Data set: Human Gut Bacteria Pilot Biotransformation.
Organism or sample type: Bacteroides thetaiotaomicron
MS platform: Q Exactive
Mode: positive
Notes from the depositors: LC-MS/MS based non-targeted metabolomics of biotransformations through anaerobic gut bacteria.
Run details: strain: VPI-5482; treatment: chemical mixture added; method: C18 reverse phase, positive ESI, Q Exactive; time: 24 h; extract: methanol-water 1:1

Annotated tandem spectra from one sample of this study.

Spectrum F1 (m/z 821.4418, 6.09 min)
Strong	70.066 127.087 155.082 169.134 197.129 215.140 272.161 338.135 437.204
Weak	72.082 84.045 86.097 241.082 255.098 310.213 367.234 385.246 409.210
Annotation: Likely formula C38H60N8O12 ([M+H]+, ion C38H61N8O12+). Likely class: Polypeptides.
Structure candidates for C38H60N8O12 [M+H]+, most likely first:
- CC(C)CC(NC(=O)C(NC(=O)C1CCCN1C(=O)C(CCC(=O)O)NC(=O)C1CCC(=O)N1)C(C)C)C(=O)NCC(=O)N1CCCC1C(=O)NC(C(=O)O)C(C)C (in silico) (0.19)
- none of these (0.81)
Peaks:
- 338.135 = C15H20N3O6+
- 272.161 = C12H22N3O4+
- 215.140 = C10H19N2O3+
- 197.129 = C10H17N2O2+
- 169.134 = C9H17N2O+
- 155.082 = C7H11N2O2+
- 127.087 = C6H11N2O+
- 86.097 = C5H12N+
- 70.066 = C4H8N+

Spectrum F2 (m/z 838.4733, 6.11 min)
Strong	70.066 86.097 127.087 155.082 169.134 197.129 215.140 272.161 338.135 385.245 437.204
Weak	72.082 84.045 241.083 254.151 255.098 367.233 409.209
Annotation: Likely formula C38H60N8O12 ([M+NH4]+, ion C38H64N9O12+).
Structure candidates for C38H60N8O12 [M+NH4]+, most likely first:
- CC(C)CC(NC(=O)C(NC(=O)C1CCCN1C(=O)C(CCC(=O)O)NC(=O)C1CCC(=O)N1)C(C)C)C(=O)NCC(=O)N1CCCC1C(=O)NC(C(=O)O)C(C)C (in silico) (0.21)
- none of these (0.79)
Peaks:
- 338.135 = C15H20N3O6+
- 272.161 = C12H22N3O4+
- 215.140 = C10H19N2O3+
- 197.129 = C10H17N2O2+
- 169.134 = C9H17N2O+
- 155.082 = C7H11N2O2+
- 127.087 = C6H11N2O+
- 86.097 = C5H12N+
- 70.066 = C4H8N+

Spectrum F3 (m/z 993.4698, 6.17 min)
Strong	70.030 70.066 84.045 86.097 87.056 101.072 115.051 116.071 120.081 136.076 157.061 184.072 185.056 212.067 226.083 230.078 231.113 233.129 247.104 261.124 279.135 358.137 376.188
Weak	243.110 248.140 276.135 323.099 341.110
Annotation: Composition C47H65N10O14+; not identified further. Likely class: Polypeptides.
Peaks:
- 376.188 = C19H26N3O5+
- 279.135 = C14H19N2O4+
- 276.135 = C14H18N3O3+
- 261.124 = C14H17N2O3+
- 248.140 = C13H18N3O2+
- 247.104 = C8H15N4O5+
- 243.110 = C9H15N4O4+
- 233.129 = C13H17N2O2+
- 231.113 = C13H15N2O2+
- 230.078 = C8H12N3O5+
- 226.083 = C9H12N3O4+
- 212.067 = C8H10N3O4+
- 185.056 = C7H9N2O4+
- 184.072 = C7H10N3O3+
- 157.061 = C6H9N2O3+
- 136.076 = C8H10NO+
- 120.081 = C8H10N+
- 116.071 = C5H10NO2+
- 115.051 = C4H7N2O2+
- 101.072 = C4H9N2O+
- 87.056 = C3H7N2O+
- 86.097 = C5H12N+
- 84.045 = C4H6NO+
- 70.066 = C4H8N+
- 70.030 = C3H4NO+

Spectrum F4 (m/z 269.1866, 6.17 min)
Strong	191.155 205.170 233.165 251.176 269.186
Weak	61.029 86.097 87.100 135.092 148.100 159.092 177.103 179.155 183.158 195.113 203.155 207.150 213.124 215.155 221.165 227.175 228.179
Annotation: Likely formula C14H24N2O3 ([M+H]+, ion C14H25N2O3+).
Peaks:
- 269.186 = C14H25N2O3+ (precursor)
- 251.176 = C14H23N2O2+ loss of H2O
- 233.165 = C14H21N2O+ loss of 2 H2O
- 221.165 = C13H21N2O+ loss of CH4O2
- 213.124 = C10H17N2O3+ loss of C4H8
- 207.150 = C12H19N2O+ loss of C2H6O2
- 205.170 = C13H21N2+ loss of CH2O2 + H2O
- 203.155 = C13H19N2+ loss of CH6O3
- 191.155 = C12H19N2+ loss of C2H6O3
- 179.155 = C11H19N2+ loss of C3H6O3
- 135.092 = C8H11N2+
- 86.097 = C5H12N+
- 61.029 = C2H5O2+

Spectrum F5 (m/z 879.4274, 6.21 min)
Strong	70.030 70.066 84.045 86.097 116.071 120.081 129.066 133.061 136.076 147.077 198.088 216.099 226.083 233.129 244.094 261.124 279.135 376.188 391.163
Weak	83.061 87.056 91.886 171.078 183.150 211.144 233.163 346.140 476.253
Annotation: Composition C43H59N8O12+; not identified further.
Peaks:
- 346.140 = C17H20N3O5+
- 279.135 = C14H19N2O4+
- 261.124 = C14H17N2O3+
- 244.094 = C9H14N3O5+
- 233.129 = C13H17N2O2+
- 226.083 = C9H12N3O4+
- 216.099 = C8H14N3O4+
- 211.144 = C11H19N2O2+
- 198.088 = C8H12N3O3+
- 183.150 = C10H19N2O+
- 171.078 = C7H11N2O3+
- 147.077 = C5H11N2O3+
- 136.076 = C8H10NO+
- 133.061 = C4H9N2O3+
- 129.066 = C5H9N2O2+
- 120.081 = C8H10N+
- 116.071 = C5H10NO2+
- 86.097 = C5H12N+
- 84.045 = C4H6NO+
- 70.066 = C4H8N+
- 70.030 = C3H4NO+

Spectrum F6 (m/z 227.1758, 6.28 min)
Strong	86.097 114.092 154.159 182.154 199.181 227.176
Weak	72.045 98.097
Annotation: Composition C12H23N2O2+; not identified further.
Peaks:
- 227.176 = C12H23N2O2+ (precursor)
- 199.181 = C11H23N2O+ loss of CO
- 182.154 = C11H20NO+ loss of CH3NO
- 154.159 = C10H20N+ loss of C2H3NO2
- 114.092 = C6H12NO+
- 86.097 = C5H12N+

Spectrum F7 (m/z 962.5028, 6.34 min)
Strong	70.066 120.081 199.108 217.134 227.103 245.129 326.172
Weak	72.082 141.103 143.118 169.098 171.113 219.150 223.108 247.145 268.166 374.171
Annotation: Composition C48H68N9O12+; not identified further.
Peaks:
- 326.172 = C15H24N3O5+
- 245.129 = C14H17N2O2+
- 227.103 = C10H15N2O4+
- 223.108 = C11H15N2O3+
- 219.150 = C13H19N2O+
- 217.134 = C13H17N2O+
- 199.108 = C9H15N2O3+
- 120.081 = C8H10N+
- 72.082 = C4H10N+
- 70.066 = C4H8N+

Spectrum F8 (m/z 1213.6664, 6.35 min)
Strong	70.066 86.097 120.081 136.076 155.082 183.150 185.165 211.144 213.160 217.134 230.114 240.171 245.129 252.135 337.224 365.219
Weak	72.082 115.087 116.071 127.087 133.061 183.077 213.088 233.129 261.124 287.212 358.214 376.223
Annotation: Composition C61H89N12O14+; not identified further.
Peaks:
- 261.124 = C14H17N2O3+
- 252.135 = C12H18N3O3+
- 245.129 = C14H17N2O2+
- 240.171 = C12H22N3O2+
- 233.129 = C13H17N2O2+
- 230.114 = C9H16N3O4+
- 217.134 = C13H17N2O+
- 213.160 = C11H21N2O2+
- 213.088 = C9H13N2O4+
- 211.144 = C11H19N2O2+
- 185.165 = C10H21N2O+
- 183.150 = C10H19N2O+
- 155.082 = C7H11N2O2+
- 136.076 = C8H10NO+
- 127.087 = C6H11N2O+
- 120.081 = C8H10N+
- 115.087 = C5H11N2O+
- 86.097 = C5H12N+
- 72.082 = C4H10N+
- 70.066 = C4H8N+

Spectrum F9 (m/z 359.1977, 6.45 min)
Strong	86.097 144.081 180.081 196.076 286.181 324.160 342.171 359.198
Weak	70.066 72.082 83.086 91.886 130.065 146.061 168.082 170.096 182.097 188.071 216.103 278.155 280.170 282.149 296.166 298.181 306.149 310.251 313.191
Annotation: Likely formula C20H26N2O4 ([M+H]+, ion C20H27N2O4+).
Structure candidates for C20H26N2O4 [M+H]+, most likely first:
- O=C(O)CCCCCCCC1NC(C(=O)O)Cc2c1[nH]c1ccccc21 (in silico) (0.15)
- none of these (0.85)
Peaks:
- 359.198 = C20H27N2O4+ (precursor)
- 342.171 = C20H24NO4+ loss of NH3
- 324.160 = C20H22NO3+ loss of H2O + NH3
- 306.149 = C20H20NO2+ loss of 2 H2O + NH3
- 298.181 = C19H24NO2+ loss of CH3NO2
- 296.166 = C19H22NO2+ loss of CH5NO2
- 286.181 = C18H24NO2+ loss of C2H3NO2
- 282.149 = C18H20NO2+ loss of C2H7NO2
- 280.170 = C19H22NO+ loss of CH5NO3
- 278.155 = C19H20NO+ loss of CH7NO3
- 216.103 = C13H14NO2+
- 196.076 = C13H10NO+
- 188.071 = C11H10NO2+
- 180.081 = C13H10N+
- 168.082 = C12H10N+
- 146.061 = C9H8NO+
- 144.081 = C10H10N+
- 130.065 = C9H8N+
- 86.097 = C5H12N+
- 72.082 = C4H10N+
- 70.066 = C4H8N+

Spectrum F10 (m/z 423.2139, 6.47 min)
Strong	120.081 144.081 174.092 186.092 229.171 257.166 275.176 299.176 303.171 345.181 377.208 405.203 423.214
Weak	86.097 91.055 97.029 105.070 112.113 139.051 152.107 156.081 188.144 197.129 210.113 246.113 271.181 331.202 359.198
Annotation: Likely formula C21H30N2O7 ([M+H]+, ion C21H31N2O7+).
Peaks:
- 423.214 = C21H31N2O7+ (precursor)
- 405.203 = C21H29N2O6+ loss of H2O
- 377.208 = C20H29N2O5+ loss of CH2O2
- 359.198 = C20H27N2O4+ loss of CH2O2 + H2O
- 345.181 = C19H25N2O4+ loss of C2H6O3
- 331.202 = C19H27N2O3+ loss of C2H4O4
- 303.171 = C17H23N2O3+
- 299.176 = C18H23N2O2+
- 275.176 = C16H23N2O2+
- 271.181 = C17H23N2O+
- 257.166 = C16H21N2O+
- 246.113 = C14H16NO3+
- 229.171 = C15H21N2+
- 210.113 = C11H16NO3+
- 197.129 = C10H17N2O2+
- 188.144 = C13H18N+
- 186.092 = C12H12NO+
- 174.092 = C11H12NO+
- 156.081 = C11H10N+
- 152.107 = C9H14NO+
- 144.081 = C10H10N+
- 139.051 = C6H7N2O2+
- 120.081 = C8H10N+
- 112.113 = C7H14N+
- 105.070 = C8H9+
- 97.029 = C5H5O2+
- 91.055 = C7H7+
- 86.097 = C5H12N+

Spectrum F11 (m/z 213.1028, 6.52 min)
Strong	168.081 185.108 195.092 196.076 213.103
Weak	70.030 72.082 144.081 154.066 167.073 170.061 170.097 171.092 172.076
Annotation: Likely formula C13H12N2O ([M+H]+, ion C13H13N2O+).
Structure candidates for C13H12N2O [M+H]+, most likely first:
- 2-(1H-indol-3-yl)-2,3-dihydro-1H-pyridin-4-one, O=C1C=CNC(c2c[nH]c3ccccc23)C1 (0.06)
- 1-(4,9-dihydro-3H-pyrido[3,4-b]indol-1-yl)ethanone, CC(=O)C1=NCCc2c1[nH]c1ccccc21 (0.04)
- none of these (0.90)
Peaks:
- 213.103 = C13H13N2O+ (precursor)
- 196.076 = C13H10NO+ loss of NH3
- 195.092 = C13H11N2+ loss of H2O
- 185.108 = C12H13N2+ loss of CO
- 170.097 = C12H12N+ loss of HNCO
- 168.081 = C12H10N+ loss of CH3NO
- 144.081 = C10H10N+ loss of C3H3NO
- 70.030 = C3H4NO+

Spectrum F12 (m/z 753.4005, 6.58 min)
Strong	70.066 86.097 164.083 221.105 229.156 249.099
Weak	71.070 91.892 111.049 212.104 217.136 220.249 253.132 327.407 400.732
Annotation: Not annotated.
